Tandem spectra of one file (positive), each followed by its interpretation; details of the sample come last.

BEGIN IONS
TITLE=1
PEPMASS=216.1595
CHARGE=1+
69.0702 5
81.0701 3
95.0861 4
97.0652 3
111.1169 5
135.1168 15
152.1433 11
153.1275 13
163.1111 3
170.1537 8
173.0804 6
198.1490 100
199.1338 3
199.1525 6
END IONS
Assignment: Likely formula C11H21NO3 ([M+H]+, ion C11H22NO3+). Observed at 15.0 min.
Peak formulas, by exact mass: 69.0702 = C5H9+; 111.1169 = C8H15+; 135.1168 = C10H15+ loss of CH7NO3; 152.1433 = C10H18N+ loss of CH2O2 + H2O; 153.1275 = C10H17O+ loss of CH5NO2; 170.1537 = C10H20NO+ loss of CH2O2; 198.1490 = C11H20NO2+ loss of H2O
Structure candidates for C11H21NO3 [M+H]+, most likely first: 19% 11-amino-11-oxoundecanoic acid, NC(=O)CCCCCCCCCC(=O)O (in silico); 3% 11-amino-2-oxoundecanoic acid, NCCCCCCCCCC(=O)C(=O)O; 78% none of these

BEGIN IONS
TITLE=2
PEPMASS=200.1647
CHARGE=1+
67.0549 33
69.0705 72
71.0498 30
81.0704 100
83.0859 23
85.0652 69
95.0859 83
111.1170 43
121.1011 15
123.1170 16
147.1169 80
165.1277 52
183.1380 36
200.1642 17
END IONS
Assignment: The ion is C11H22NO2+. Observed at 15.0 min.
Peak formulas, by exact mass: 67.0549 = C5H7+; 69.0705 = C5H9+; 71.0498 = C4H7O+; 81.0704 = C6H9+; 83.0859 = C6H11+; 85.0652 = C5H9O+; 95.0859 = C7H11+; 111.1170 = C8H15+ loss of C3H7NO2; 121.1011 = C9H13+ loss of C2H9NO2; 123.1170 = C9H15+ loss of C2H7NO2; 147.1169 = C11H15+ loss of 2 H2O + NH3; 165.1277 = C11H17O+ loss of H2O + NH3; 183.1380 = C11H19O2+ loss of NH3; 200.1642 = precursor

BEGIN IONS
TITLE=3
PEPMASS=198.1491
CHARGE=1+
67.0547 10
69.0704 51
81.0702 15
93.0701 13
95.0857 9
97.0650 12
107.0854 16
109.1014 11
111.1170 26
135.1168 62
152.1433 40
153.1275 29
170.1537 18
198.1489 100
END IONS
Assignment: The ion is C11H20NO2+. May be an in-source fragment of scan 1. Observed at 15.0 min.
Peak formulas, by exact mass: 67.0547 = C5H7+; 69.0704 = C5H9+; 81.0702 = C6H9+; 93.0701 = C7H9+; 95.0857 = C7H11+; 97.0650 = C6H9O+; 107.0854 = C8H11+ loss of C3H9NO2; 109.1014 = C8H13+ loss of C3H7NO2; 111.1170 = C8H15+ loss of C3H5NO2; 135.1168 = C10H15+ loss of CH5NO2; 152.1433 = C10H18N+ loss of CH2O2; 153.1275 = C10H17O+ loss of CH3NO; 170.1537 = C10H20NO+ loss of CO; 198.1489 = precursor

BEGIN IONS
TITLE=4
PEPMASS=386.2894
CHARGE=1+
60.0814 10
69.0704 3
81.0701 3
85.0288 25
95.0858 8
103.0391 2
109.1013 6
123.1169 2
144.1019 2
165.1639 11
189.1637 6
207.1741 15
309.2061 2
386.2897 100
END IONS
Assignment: acylcarnitine; CAR 14:1;O; C21H39NO5; [M+H]+. Observed at 15.4 min.
Peak formulas, by exact mass: 60.0814 = C3H10N+; 69.0704 = C5H9+; 81.0701 = C6H9+; 85.0288 = C4H5O2+; 95.0858 = C7H11+; 103.0391 = C4H7O3+; 109.1013 = C8H13+; 123.1169 = C9H15+; 144.1019 = C7H14NO2+; 165.1639 = C12H21+; 189.1637 = C14H21+; 207.1741 = C14H23O+; 309.2061 = C18H29O4+ loss of C3H11NO; 386.2897 = precursor

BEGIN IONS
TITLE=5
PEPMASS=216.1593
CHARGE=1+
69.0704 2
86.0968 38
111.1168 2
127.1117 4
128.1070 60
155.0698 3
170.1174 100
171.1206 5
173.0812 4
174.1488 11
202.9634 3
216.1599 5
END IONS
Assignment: Best structure, with high confidence: Ethyl 3-(N-butylacetamido)propionate, CCCCN(CCC(=O)OCC)C(C)=O (C11H21NO3, [M+H]+). Likely class: Carboxylic acids and derivatives. Observed at 15.4 min.
Peak formulas, by exact mass: 86.0968 = C5H12N+; 128.1070 = C7H14NO+ (*CN(CCCC)C(C)=O); 170.1174 = C9H16NO2+ loss of C2H6O; 174.1488 = C9H20NO2+ loss of C2H2O; 216.1599 = precursor
Structure candidates for C11H21NO3 [M+H]+, most likely first: 95% Ethyl 3-(N-butylacetamido)propionate, CCCCN(CCC(=O)OCC)C(C)=O; 5% none of these

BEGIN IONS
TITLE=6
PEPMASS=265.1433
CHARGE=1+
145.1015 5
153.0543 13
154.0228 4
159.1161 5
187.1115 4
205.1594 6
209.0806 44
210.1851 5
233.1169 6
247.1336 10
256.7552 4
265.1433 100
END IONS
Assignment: The ion is C15H21O4+. Likely class: Prenol lipids. Observed at 15.5 min.
Peak formulas, by exact mass: 145.1015 = C11H13+; 153.0543 = C8H9O3+; 159.1161 = C12H15+; 187.1115 = C13H15O+ loss of C2H6O3; 209.0806 = C11H13O4+ loss of C4H8; 233.1169 = C14H17O3+ loss of CH4O; 247.1336 = C15H19O3+ loss of H2O; 265.1433 = precursor

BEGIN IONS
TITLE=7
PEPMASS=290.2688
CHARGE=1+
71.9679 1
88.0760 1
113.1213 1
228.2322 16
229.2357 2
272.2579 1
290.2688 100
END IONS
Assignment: Likely formula C16H35NO3 ([M+H]+, ion C16H36NO3+). Observed at 15.5 min.
Peak formulas, by exact mass: 88.0760 = C4H10NO+; 228.2322 = C14H30NO+ loss of C2H6O2; 272.2579 = C16H34NO2+ loss of H2O; 290.2688 = precursor
Structure candidates for C16H35NO3 [M+H]+, most likely first: 23% N,N-bis(2-hydroxyethyl)dodecan-1-amine oxide, CCCCCCCCCCCC[N+]([O-])(CCO)CCO; 21% 2-[decyl-[2-(2-hydroxyethoxy)ethyl]amino]ethanol, CCCCCCCCCCN(CCO)CCOCCO; 5% 1-[bis(2-hydroxyethyl)amino]dodecan-2-ol, CCCCCCCCCCC(O)CN(CCO)CCO; 51% none of these

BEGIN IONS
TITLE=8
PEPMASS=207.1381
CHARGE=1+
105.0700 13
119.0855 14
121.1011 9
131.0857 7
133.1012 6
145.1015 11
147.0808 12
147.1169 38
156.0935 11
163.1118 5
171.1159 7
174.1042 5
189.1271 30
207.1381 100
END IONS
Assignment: Likely formula C13H18O2 ([M+H]+, ion C13H19O2+). Observed at 15.6 min.
Peak formulas, by exact mass: 105.0700 = C8H9+; 119.0855 = C9H11+ loss of C4H8O2; 121.1011 = C9H13+ loss of C4H6O2; 131.0857 = C10H11+ loss of C3H8O2; 133.1012 = C10H13+ loss of C3H6O2; 145.1015 = C11H13+ loss of C2H6O2; 147.0808 = C10H11O+ loss of C3H8O; 147.1169 = C11H15+ loss of C2H4O2; 156.0935 = C12H12+•; 163.1118 = C11H15O+ loss of C2H4O; 174.1042 = C12H14O+•; 189.1271 = C13H17O+ loss of H2O; 207.1381 = precursor
Structure candidates for C13H18O2 [M+H]+, most likely first: 5% CC1=CCC2(O1)C(C)=CC(=O)CC2(C)C; 5% 4-Oxo-b-ionone, CC(=O)C=CC1=C(C)C(=O)CCC1(C)C; 5% 3,5,5-trimethyl-4-[(E)-3-oxobut-1-enyl]cyclohex-2-en-1-one, CC(=O)C=CC1C(C)=CC(=O)CC1(C)C; 3% C=C1C=CCC(C)(C)C1(O)C=CC(C)=O; 82% none of these

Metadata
Species: Pavona decussata
Mass spectrometer: ThermoTM Q-ExactiveTM mass spectrometer
Preparation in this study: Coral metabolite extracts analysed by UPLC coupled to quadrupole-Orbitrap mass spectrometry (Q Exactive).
Material: coral
Data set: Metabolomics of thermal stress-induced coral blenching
